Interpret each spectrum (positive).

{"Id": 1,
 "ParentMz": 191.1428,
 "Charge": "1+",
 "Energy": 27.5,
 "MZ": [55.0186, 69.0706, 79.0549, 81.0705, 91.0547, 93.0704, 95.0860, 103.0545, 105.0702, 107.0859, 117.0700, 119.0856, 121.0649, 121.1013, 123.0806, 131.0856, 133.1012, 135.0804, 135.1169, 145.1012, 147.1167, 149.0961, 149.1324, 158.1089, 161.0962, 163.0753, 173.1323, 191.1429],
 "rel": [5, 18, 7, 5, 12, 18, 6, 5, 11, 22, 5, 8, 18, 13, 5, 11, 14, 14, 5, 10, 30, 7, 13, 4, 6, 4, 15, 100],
 "ann": ["C3H3O+", "C5H9+", "C6H7+", "C6H9+", "C7H7+", "C7H9+ loss of C6H10O", "C7H11+ loss of C6H8O", "C8H7+ loss of C5H12O", "C8H9+ loss of C5H10O", "C8H11+ loss of C5H8O", "C9H9+ loss of C4H10O", "C9H11+ loss of C4H8O", "C8H9O+ loss of C5H10", "C9H13+ loss of C4H6O", "C8H11O+ loss of C5H8", "C10H11+ loss of C3H8O", "C10H13+ loss of C3H6O", "C9H11O+ loss of C4H8", "C10H15+ loss of C3H4O", "C11H13+ loss of C2H6O", "C11H15+ loss of C2H4O", "C10H13O+ loss of C3H6", "C11H17+ loss of C2H2O", "C12H14+•", "", "", "C13H17+ loss of H2O", "C13H19O+ (precursor)"]}
Interpretation: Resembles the [M+H-2H2O]+ spectrum of Dihydrojasmonic Acid (CCCCCC1C(=O)CCC1CC(=O)O, m/z 177.1274); the precursor differs by +CH2. 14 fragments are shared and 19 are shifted. That gives C13H19O+. Reads as one more CH2 (methylated form or homolog). Treat the relationship as a lead only.

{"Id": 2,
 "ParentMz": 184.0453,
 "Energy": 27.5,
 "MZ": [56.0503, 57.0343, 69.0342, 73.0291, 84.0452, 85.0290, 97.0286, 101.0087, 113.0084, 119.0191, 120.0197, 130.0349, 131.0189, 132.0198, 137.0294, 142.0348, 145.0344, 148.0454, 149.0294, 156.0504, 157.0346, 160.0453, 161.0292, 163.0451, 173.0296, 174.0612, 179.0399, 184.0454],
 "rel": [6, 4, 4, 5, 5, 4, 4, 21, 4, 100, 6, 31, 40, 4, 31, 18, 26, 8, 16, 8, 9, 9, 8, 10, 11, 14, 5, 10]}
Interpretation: No annotation.

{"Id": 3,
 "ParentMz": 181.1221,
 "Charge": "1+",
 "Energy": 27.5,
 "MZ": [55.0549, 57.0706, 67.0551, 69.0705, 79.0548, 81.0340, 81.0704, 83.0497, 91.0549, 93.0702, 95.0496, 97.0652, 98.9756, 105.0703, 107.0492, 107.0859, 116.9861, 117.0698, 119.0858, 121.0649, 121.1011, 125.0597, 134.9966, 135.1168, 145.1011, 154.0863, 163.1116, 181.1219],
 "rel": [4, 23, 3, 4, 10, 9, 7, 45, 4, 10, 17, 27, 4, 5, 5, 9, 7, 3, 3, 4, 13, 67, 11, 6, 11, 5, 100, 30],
 "ann": ["C4H7+", "C4H9+", "", "", "C6H7+", "C5H5O+", "C6H9+", "C5H7O+ loss of C6H10O", "", "C7H9+ loss of C4H8O2", "C6H7O+ loss of C5H10O", "C6H9O+ loss of C5H8O", "", "C8H9+ loss of C3H8O2", "C7H7O+ loss of C4H10O", "C8H11+ loss of C3H6O2", "", "", "", "", "C9H13+ loss of C2H4O2", "C7H9O2+ loss of C4H8", "", "C10H15+ loss of CH2O2", "C11H13+ loss of 2 H2O", "", "C11H15O+ loss of H2O", "C11H17O2+ (precursor)"]}
Interpretation: C11H17O2+; most likely C11H16O2 as [M+H]+. No structure assigned. Confidence 0.96.

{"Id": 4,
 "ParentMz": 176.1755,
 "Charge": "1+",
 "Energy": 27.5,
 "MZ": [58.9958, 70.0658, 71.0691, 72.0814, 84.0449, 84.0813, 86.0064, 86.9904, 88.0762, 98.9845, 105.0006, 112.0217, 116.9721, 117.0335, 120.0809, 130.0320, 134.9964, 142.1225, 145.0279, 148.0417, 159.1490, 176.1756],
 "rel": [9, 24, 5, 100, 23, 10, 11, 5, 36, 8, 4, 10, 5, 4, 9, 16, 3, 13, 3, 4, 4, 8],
 "ann": ["", "C4H8N+", "", "C4H10N+", "C4H6NO+ loss of C4H16N2", "C5H10N+ loss of C3H12N2O", "", "", "C4H10NO+ loss of C4H12N2", "", "", "", "", "", "", "", "", "", "", "", "", "C8H22N3O+ (precursor)"]}
Interpretation: C8H22N3O+; most likely C8H21N3O as [M+H]+. No structure assigned. Likely class: Organonitrogen compounds. Confidence 0.93.

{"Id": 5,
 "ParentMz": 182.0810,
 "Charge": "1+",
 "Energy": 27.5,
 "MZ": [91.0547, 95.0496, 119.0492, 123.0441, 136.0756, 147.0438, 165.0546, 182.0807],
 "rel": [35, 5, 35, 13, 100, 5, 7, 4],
 "ann": ["C7H7+ loss of C2H5NO3", "C6H7O+ loss of C3H5NO2", "C8H7O+ loss of CH5NO2", "C7H7O2+ loss of C2H5NO", "C8H10NO+ loss of CH2O2", "C9H7O2+ loss of H2O + NH3", "C9H9O3+ loss of NH3", "C9H12NO3+ (precursor)"]}
Interpretation: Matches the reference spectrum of Tyrosine. Formula C9H11NO3, ion [M+H]+, structure NC(Cc1ccc(O)cc1)C(=O)O. Could also be 3-Hydroxyphenylalanine (NC(Cc1cccc(O)c1)C(=O)O). Class: Carboxylic acids and derivatives.

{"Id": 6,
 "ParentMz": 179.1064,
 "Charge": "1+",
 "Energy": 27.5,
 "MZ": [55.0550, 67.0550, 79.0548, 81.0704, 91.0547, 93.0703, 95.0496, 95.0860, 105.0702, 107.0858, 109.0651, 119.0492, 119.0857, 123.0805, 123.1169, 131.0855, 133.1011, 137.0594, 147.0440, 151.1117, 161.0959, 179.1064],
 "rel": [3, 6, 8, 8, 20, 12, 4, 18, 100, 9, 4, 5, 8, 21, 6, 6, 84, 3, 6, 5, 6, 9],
 "ann": ["", "C5H7+", "C6H7+", "C6H9+ loss of C5H6O2", "C7H7+ loss of C4H8O2", "C7H9+ loss of C4H6O2", "C6H7O+ loss of C5H8O", "C7H11+ loss of C4H4O2", "C8H9+ loss of C3H6O2", "C8H11+ loss of C3H4O2", "", "C8H7O+ loss of C3H8O", "C9H11+ loss of C2H4O2", "C8H11O+ loss of C3H4O", "C9H15+ loss of C2O2", "C10H11+ loss of CH4O2", "C10H13+ loss of CH2O2", "", "", "C10H15O+ loss of CO", "C11H13O+ loss of H2O", "C11H15O2+ (precursor)"]}
Interpretation: Composition C11H15O2+; not identified further. Confidence 1.00.

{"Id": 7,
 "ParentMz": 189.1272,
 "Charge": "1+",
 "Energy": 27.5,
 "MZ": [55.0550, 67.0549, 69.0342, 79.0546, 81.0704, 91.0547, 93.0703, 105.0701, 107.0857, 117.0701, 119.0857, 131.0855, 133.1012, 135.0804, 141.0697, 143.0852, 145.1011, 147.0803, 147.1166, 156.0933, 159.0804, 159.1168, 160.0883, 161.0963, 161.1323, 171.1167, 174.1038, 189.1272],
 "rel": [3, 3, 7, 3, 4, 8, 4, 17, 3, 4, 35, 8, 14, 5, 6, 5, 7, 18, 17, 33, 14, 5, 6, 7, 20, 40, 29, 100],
 "ann": ["C4H7+", "C5H7+", "C4H5O+", "C6H7+", "C6H9+", "C7H7+ loss of C6H10O", "C7H9+ loss of C6H8O", "C8H9+ loss of C5H8O", "C8H11+ loss of C5H6O", "C9H9+ loss of C4H8O", "C9H11+ loss of C4H6O", "C10H11+ loss of C3H6O", "C10H13+ loss of C3H4O", "C9H11O+ loss of C4H6", "C11H9+ loss of C2H8O", "C11H11+ loss of C2H6O", "C11H13+ loss of C2H4O", "C10H11O+ loss of C3H6", "C11H15+ loss of C2H2O", "C12H12+•", "C11H11O+ loss of C2H6", "C12H15+ loss of CH2O", "C11H12O+•", "C11H13O+ loss of C2H4", "C12H17+ loss of CO", "C13H15+ loss of H2O", "C12H14O+•", "C13H17O+ (precursor)"]}
Interpretation: Composition C13H17O+; not identified further. Confidence 1.00.

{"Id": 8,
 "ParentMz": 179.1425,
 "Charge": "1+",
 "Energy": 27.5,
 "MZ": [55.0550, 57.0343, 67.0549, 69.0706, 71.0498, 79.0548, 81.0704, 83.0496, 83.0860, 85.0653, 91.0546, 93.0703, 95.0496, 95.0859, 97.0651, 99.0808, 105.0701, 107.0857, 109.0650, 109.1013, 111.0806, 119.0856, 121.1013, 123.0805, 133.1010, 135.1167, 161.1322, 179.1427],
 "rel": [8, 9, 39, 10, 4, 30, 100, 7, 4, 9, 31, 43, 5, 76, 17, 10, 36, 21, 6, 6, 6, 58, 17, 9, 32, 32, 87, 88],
 "ann": ["C4H7+", "C3H5O+", "C5H7+", "C5H9+", "", "C6H7+", "C6H9+ loss of C6H10O", "C5H7O+ loss of C7H12", "C6H11+ loss of C6H8O", "C5H9O+ loss of C7H10", "C7H7+ loss of C5H12O", "C7H9+ loss of C5H10O", "C6H7O+ loss of C6H12", "C7H11+ loss of C5H8O", "C6H9O+ loss of C6H10", "C6H11O+ loss of C6H8", "C8H9+ loss of C4H10O", "C8H11+ loss of C4H8O", "C7H9O+ loss of C5H10", "C8H13+ loss of C4H6O", "C7H11O+ loss of C5H8", "C9H11+ loss of C3H8O", "C9H13+ loss of C3H6O", "C8H11O+ loss of C4H8", "C10H13+ loss of C2H6O", "C10H15+ loss of C2H4O", "C12H17+ loss of H2O", "C12H19O+ (precursor)"]}
Interpretation: Composition C12H19O+; not identified further. Confidence 1.00.
Possible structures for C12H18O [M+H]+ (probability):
- 0.11 2-(cyclohexen-1-yl)cyclohexan-1-one, O=C1CCCCC1C1=CCCCC1
- 0.89 not listed

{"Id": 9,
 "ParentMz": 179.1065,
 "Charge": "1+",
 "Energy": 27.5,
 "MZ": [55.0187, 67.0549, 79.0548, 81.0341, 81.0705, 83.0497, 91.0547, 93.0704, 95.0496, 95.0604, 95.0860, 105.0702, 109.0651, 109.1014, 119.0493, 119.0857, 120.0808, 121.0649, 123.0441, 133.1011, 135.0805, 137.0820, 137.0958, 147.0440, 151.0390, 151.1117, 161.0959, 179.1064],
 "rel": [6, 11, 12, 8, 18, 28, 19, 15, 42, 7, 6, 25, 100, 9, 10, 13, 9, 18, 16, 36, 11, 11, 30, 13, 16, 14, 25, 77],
 "ann": ["C3H3O+", "C5H7+", "C6H7+", "C5H5O+ loss of C6H10O", "C6H9+ loss of C5H6O2", "C5H7O+ loss of C6H8O", "C7H7+ loss of C4H8O2", "C7H9+ loss of C4H6O2", "C6H7O+ loss of C5H8O", "", "C7H11+ loss of C4H4O2", "C8H9+ loss of C3H6O2", "C7H9O+ loss of C4H6O", "C8H13+ loss of C3H2O2", "C8H7O+ loss of C3H8O", "C9H11+ loss of C2H4O2", "", "C8H9O+ loss of C3H6O", "C7H7O2+ loss of C4H8", "C10H13+ loss of CH2O2", "C9H11O+ loss of C2H4O", "", "C9H13O+ loss of C2H2O", "", "", "C10H15O+ loss of CO", "C11H13O+ loss of H2O", "C11H15O2+ (precursor)"]}
Interpretation: Composition C11H15O2+; not identified further. Confidence 1.00.

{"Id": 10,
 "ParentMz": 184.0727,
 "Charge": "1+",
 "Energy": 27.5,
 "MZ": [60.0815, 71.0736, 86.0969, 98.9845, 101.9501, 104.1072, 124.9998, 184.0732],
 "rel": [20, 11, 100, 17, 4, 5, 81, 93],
 "ann": ["C3H10N+ protonated trimethylamine", "", "C5H12N+ loss of H3PO4", "H4O4P+ loss of C5H11N", "", "C5H14NO+ choline", "C2H6O4P+ loss of C3H9N", "C5H15NO4P+ (precursor)"]}
Interpretation: C5H15NO4P, seen as [M]+. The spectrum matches Phosphocholine, C[N+](C)(C)CCOP(=O)(O)O (MSI level 2). (Organic nitrogen compounds / Organonitrogen compounds). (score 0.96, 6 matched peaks).

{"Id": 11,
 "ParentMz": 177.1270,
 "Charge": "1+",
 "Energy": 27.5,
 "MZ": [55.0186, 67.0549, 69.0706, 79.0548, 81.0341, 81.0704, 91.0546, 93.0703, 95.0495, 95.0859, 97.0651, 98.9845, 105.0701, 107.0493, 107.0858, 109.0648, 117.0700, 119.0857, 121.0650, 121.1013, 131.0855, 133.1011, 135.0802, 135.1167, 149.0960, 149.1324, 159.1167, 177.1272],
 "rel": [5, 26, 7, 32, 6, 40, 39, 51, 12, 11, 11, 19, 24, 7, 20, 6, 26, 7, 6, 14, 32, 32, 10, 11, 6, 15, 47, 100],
 "ann": ["C3H3O+", "C5H7+", "C5H9+", "C6H7+ loss of C6H10O", "C5H5O+ loss of C7H12", "C6H9+ loss of C6H8O", "C7H7+ loss of C5H10O", "C7H9+ loss of C5H8O", "C6H7O+ loss of C6H10", "C7H11+ loss of C5H6O", "C6H9O+ loss of C6H8", "", "C8H9+ loss of C4H8O", "C7H7O+ loss of C5H10", "C8H11+ loss of C4H6O", "C7H9O+ loss of C5H8", "C9H9+ loss of C3H8O", "C9H11+ loss of C3H6O", "C8H9O+ loss of C4H8", "C9H13+ loss of C3H4O", "C10H11+ loss of C2H6O", "C10H13+ loss of C2H4O", "C9H11O+ loss of C3H6", "C10H15+ loss of C2H2O", "C10H13O+ loss of C2H4", "C11H17+ loss of CO", "C12H15+ loss of H2O", "C12H17O+ (precursor)"]}
Interpretation: Composition C12H17O+; not identified further. Confidence 1.00.

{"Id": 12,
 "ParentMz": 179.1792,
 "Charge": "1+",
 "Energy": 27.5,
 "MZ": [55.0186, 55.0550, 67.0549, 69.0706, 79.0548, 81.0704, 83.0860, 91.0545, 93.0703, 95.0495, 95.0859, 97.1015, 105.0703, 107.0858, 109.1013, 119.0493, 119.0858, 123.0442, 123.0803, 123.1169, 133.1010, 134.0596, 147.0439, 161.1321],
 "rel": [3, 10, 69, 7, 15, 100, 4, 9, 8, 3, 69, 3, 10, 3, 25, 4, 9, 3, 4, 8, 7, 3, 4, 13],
 "ann": ["", "C4H7+", "C5H7+", "C5H9+", "C6H7+", "C6H9+ loss of C7H14", "", "", "C7H9+ loss of C6H14", "", "C7H11+ loss of C6H12", "", "", "", "C8H13+ loss of C5H10", "", "", "", "", "C9H15+ loss of C4H8", "", "", "", ""]}
Interpretation: Composition C13H23+; not identified further. Confidence 1.00.

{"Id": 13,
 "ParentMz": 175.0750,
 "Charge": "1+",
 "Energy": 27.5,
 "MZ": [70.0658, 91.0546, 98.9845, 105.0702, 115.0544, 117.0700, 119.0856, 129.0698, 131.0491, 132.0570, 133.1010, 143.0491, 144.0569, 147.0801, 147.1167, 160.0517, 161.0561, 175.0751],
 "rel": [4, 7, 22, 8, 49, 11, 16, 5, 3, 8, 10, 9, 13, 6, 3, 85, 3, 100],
 "ann": ["", "C7H7+ loss of C4H4O2", "", "C8H9+ loss of C3H2O2", "C9H7+ loss of C2H4O2", "C9H9+ loss of C2H2O2", "C9H11+ loss of C2O2", "C10H9+ loss of CH2O2", "", "", "", "C10H7O+ loss of CH4O", "C10H8O+•", "C10H11O+ loss of CO", "", "C10H8O2+•", "", "C11H11O2+ (precursor)"]}
Interpretation: Composition C11H11O2+; not identified further. Confidence 1.00.

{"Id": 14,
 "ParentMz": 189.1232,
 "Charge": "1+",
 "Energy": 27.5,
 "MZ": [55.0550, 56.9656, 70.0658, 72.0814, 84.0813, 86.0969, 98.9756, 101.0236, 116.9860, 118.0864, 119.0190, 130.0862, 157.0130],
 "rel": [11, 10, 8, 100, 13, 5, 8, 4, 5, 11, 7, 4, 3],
 "ann": ["C4H7+", "", "C4H8N+", "C4H10N+", "C5H10N+", "C5H12N+", "", "", "", "C5H12NO2+ loss of C3H5NO", "", "", ""]}
Interpretation: C8H17N2O3+; most likely C8H16N2O3 as [M+H]+. No structure assigned. Likely class: Carboxylic acids and derivatives. Confidence 0.96.
Possible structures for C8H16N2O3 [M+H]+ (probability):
- 0.23 Val-L-Ala, CC(NC(=O)C(N)C(C)C)C(=O)O
- 0.20 Ala-Val, CC(N)C(=O)NC(C(=O)O)C(C)C
- 0.57 not listed

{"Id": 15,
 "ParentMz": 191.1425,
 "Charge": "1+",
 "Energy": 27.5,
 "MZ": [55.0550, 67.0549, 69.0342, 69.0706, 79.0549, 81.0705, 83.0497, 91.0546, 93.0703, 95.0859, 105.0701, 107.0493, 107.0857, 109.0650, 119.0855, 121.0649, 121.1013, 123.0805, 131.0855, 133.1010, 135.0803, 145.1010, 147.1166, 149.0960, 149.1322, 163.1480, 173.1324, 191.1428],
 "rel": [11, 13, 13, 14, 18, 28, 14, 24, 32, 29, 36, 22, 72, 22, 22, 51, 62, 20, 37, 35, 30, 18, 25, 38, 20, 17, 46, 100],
 "ann": ["C4H7+", "C5H7+", "C4H5O+", "C5H9+", "C6H7+", "C6H9+", "C5H7O+", "C7H7+", "C7H9+ loss of C6H10O", "C7H11+ loss of C6H8O", "C8H9+ loss of C5H10O", "C7H7O+ loss of C6H12", "C8H11+ loss of C5H8O", "C7H9O+ loss of C6H10", "C9H11+ loss of C4H8O", "C8H9O+ loss of C5H10", "C9H13+ loss of C4H6O", "C8H11O+ loss of C5H8", "C10H11+ loss of C3H8O", "C10H13+ loss of C3H6O", "C9H11O+ loss of C4H8", "C11H13+ loss of C2H6O", "C11H15+ loss of C2H4O", "C10H13O+ loss of C3H6", "C11H17+ loss of C2H2O", "C12H19+ loss of CO", "C13H17+ loss of H2O", "C13H19O+ (precursor)"]}
Interpretation: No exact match. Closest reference: Dihydrojasmonic Acid, CCCCCC1C(=O)CCC1CC(=O)O ([M+H-2H2O]+ 177.1274), shifted by +14.0157 (+CH2). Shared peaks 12, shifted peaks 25. Ion formula C13H19O+. Suggests one more CH2 (methylated form or homolog). The scaffold is a hypothesis.

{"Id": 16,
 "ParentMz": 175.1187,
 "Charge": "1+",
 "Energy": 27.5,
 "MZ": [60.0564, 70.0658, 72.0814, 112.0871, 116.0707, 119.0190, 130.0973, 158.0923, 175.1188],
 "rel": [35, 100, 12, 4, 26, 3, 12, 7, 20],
 "ann": ["", "C4H8N+", "C4H10N+", "C5H10N3+ loss of CH5NO2", "C5H10NO2+ from *CCCC(N)C(=O)O", "", "C5H12N3O+ loss of CH3NO", "C6H12N3O2+ loss of NH3", "C6H15N4O2+ (precursor)"]}
Interpretation: [M+H]+ of Arginine (C6H14N4O2); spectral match. N=C(N)NCCCC(N)C(=O)O. Belongs to Organic acids and derivatives > Carboxylic acids and derivatives. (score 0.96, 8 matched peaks).

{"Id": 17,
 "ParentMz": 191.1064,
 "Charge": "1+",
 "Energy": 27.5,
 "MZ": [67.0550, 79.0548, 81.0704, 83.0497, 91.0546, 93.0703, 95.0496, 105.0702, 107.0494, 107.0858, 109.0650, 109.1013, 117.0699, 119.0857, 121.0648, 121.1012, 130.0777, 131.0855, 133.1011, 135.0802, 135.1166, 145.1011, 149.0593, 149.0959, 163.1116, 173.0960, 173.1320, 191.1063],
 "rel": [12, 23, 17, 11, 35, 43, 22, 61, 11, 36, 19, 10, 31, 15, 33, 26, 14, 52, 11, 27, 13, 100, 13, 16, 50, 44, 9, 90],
 "ann": ["C5H7+", "C6H7+", "C6H9+", "C5H7O+", "C7H7+", "C7H9+ loss of C5H6O2", "C6H7O+ loss of C6H8O", "C8H9+ loss of C4H6O2", "C7H7O+ loss of C5H8O", "C8H11+ loss of C4H4O2", "C7H9O+ loss of C5H6O", "C8H13+ loss of C4H2O2", "C9H9+ loss of C3H6O2", "C9H11+ loss of C3H4O2", "C8H9O+ loss of C4H6O", "C9H13+ loss of C3H2O2", "C10H10+•", "C10H11+ loss of C2H4O2", "C10H13+ loss of C2H2O2", "C9H11O+ loss of C3H4O", "C10H15+ loss of C2O2", "C11H13+ loss of CH2O2", "C9H9O2+ loss of C3H6", "C10H13O+ loss of C2H2O", "C11H15O+ loss of CO", "C12H13O+ loss of H2O", "", "C12H15O2+ (precursor)"]}
Interpretation: Composition C12H15O2+; not identified further. Confidence 1.00.

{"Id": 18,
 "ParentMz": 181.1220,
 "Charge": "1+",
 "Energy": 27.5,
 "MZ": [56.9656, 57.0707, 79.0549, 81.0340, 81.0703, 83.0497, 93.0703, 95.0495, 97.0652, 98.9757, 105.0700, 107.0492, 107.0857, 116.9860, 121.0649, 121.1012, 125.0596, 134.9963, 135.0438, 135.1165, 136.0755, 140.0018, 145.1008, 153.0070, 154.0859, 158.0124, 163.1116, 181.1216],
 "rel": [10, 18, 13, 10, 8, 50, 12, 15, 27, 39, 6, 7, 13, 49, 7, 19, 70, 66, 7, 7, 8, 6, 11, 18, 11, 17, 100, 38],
 "ann": ["", "C4H9+", "C6H7+", "C5H5O+", "C6H9+", "C5H7O+ loss of C6H10O", "C7H9+ loss of C4H8O2", "C6H7O+ loss of C5H10O", "C6H9O+ loss of C5H8O", "", "C8H9+ loss of C3H8O2", "C7H7O+ loss of C4H10O", "C8H11+ loss of C3H6O2", "", "C8H9O+ loss of C3H8O", "C9H13+ loss of C2H4O2", "C7H9O2+ loss of C4H8", "", "", "C10H15+ loss of CH2O2", "", "", "C11H13+ loss of 2 H2O", "", "", "", "C11H15O+ loss of H2O", "C11H17O2+ (precursor)"]}
Interpretation: C11H17O2+; most likely C11H16O2 as [M+H]+. No structure assigned. Confidence 0.94.

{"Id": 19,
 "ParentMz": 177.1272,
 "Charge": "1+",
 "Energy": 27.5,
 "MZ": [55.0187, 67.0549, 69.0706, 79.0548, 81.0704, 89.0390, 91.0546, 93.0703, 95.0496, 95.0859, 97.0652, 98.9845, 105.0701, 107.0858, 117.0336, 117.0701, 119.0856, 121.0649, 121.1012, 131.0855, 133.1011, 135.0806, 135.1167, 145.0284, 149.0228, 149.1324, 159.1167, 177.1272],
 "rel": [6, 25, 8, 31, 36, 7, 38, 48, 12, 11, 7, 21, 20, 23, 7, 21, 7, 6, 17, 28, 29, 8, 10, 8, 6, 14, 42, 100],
 "ann": ["C3H3O+", "C5H7+", "C5H9+", "C6H7+ loss of C6H10O", "C6H9+ loss of C6H8O", "C7H5+ loss of C5H12O", "C7H7+ loss of C5H10O", "C7H9+ loss of C5H8O", "C6H7O+ loss of C6H10", "C7H11+ loss of C5H6O", "C6H9O+ loss of C6H8", "", "C8H9+ loss of C4H8O", "C8H11+ loss of C4H6O", "", "C9H9+ loss of C3H8O", "C9H11+ loss of C3H6O", "C8H9O+ loss of C4H8", "C9H13+ loss of C3H4O", "C10H11+ loss of C2H6O", "C10H13+ loss of C2H4O", "C9H11O+ loss of C3H6", "C10H15+ loss of C2H2O", "", "", "C11H17+ loss of CO", "C12H15+ loss of H2O", "C12H17O+ (precursor)"]}
Interpretation: Composition C12H17O+; not identified further. Confidence 1.00.

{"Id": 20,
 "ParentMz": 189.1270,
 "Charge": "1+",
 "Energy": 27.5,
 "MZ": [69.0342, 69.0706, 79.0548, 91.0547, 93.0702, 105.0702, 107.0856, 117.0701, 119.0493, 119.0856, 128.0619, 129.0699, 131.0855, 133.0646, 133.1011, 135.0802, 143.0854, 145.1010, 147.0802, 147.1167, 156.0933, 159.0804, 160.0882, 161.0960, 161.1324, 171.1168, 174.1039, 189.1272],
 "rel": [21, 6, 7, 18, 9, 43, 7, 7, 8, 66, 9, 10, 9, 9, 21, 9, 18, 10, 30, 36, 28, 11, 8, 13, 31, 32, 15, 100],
 "ann": ["C4H5O+", "C5H9+", "C6H7+", "C7H7+ loss of C6H10O", "C7H9+ loss of C6H8O", "C8H9+ loss of C5H8O", "C8H11+ loss of C5H6O", "C9H9+ loss of C4H8O", "C8H7O+ loss of C5H10", "C9H11+ loss of C4H6O", "C10H8+•", "C10H9+ loss of C3H8O", "C10H11+ loss of C3H6O", "C9H9O+ loss of C4H8", "C10H13+ loss of C3H4O", "C9H11O+ loss of C4H6", "C11H11+ loss of C2H6O", "C11H13+ loss of C2H4O", "C10H11O+ loss of C3H6", "C11H15+ loss of C2H2O", "C12H12+•", "C11H11O+ loss of C2H6", "C11H12O+•", "C11H13O+ loss of C2H4", "C12H17+ loss of CO", "C13H15+ loss of H2O", "C12H14O+•", "C13H17O+ (precursor)"]}
Interpretation: Composition C13H17O+; not identified further. Confidence 1.00.

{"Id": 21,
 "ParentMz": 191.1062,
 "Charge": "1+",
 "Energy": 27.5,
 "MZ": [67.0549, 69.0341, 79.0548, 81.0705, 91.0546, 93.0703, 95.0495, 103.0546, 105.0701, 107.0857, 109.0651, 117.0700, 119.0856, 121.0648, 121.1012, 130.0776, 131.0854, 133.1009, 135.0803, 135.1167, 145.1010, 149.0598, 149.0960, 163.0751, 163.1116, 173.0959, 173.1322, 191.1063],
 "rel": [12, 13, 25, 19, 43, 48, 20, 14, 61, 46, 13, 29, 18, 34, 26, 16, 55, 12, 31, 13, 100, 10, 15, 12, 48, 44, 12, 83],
 "ann": ["C5H7+", "C4H5O+", "C6H7+", "C6H9+", "C7H7+", "C7H9+ loss of C5H6O2", "C6H7O+ loss of C6H8O", "C8H7+ loss of C4H8O2", "C8H9+ loss of C4H6O2", "C8H11+ loss of C4H4O2", "C7H9O+ loss of C5H6O", "C9H9+ loss of C3H6O2", "C9H11+ loss of C3H4O2", "C8H9O+ loss of C4H6O", "C9H13+ loss of C3H2O2", "C10H10+•", "C10H11+ loss of C2H4O2", "C10H13+ loss of C2H2O2", "C9H11O+ loss of C3H4O", "C10H15+ loss of C2O2", "C11H13+ loss of CH2O2", "C9H9O2+ loss of C3H6", "C10H13O+ loss of C2H2O", "C10H11O2+ loss of C2H4", "C11H15O+ loss of CO", "C12H13O+ loss of H2O", "", "C12H15O2+ (precursor)"]}
Interpretation: Composition C12H15O2+; not identified further. Confidence 1.00.

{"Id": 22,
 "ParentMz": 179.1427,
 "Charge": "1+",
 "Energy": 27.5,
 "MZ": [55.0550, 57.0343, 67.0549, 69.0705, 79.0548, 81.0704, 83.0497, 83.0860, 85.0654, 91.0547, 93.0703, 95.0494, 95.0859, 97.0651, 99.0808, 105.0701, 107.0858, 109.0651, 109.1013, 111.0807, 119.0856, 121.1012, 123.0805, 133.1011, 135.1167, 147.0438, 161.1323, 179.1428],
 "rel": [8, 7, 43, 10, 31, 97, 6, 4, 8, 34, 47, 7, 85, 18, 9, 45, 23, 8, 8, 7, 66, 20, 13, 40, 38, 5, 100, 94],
 "ann": ["C4H7+", "C3H5O+", "C5H7+", "C5H9+", "C6H7+", "C6H9+ loss of C6H10O", "C5H7O+ loss of C7H12", "C6H11+ loss of C6H8O", "C5H9O+ loss of C7H10", "C7H7+ loss of C5H12O", "C7H9+ loss of C5H10O", "C6H7O+ loss of C6H12", "C7H11+ loss of C5H8O", "C6H9O+ loss of C6H10", "C6H11O+ loss of C6H8", "C8H9+ loss of C4H10O", "C8H11+ loss of C4H8O", "C7H9O+ loss of C5H10", "C8H13+ loss of C4H6O", "C7H11O+ loss of C5H8", "C9H11+ loss of C3H8O", "C9H13+ loss of C3H6O", "C8H11O+ loss of C4H8", "C10H13+ loss of C2H6O", "C10H15+ loss of C2H4O", "", "C12H17+ loss of H2O", "C12H19O+ (precursor)"]}
Interpretation: Composition C12H19O+; not identified further. Confidence 1.00.
Possible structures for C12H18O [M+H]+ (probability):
- 0.11 2-(cyclohexen-1-yl)cyclohexan-1-one, O=C1CCCCC1C1=CCCCC1
- 0.89 not listed

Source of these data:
Species named by the depositors: Polygonatum cyrtonema
Mass spectrometer: Q Exactive
Title: Reference metabolome of Polygonatum cyrtonema, several tissues, redundant spectra removed
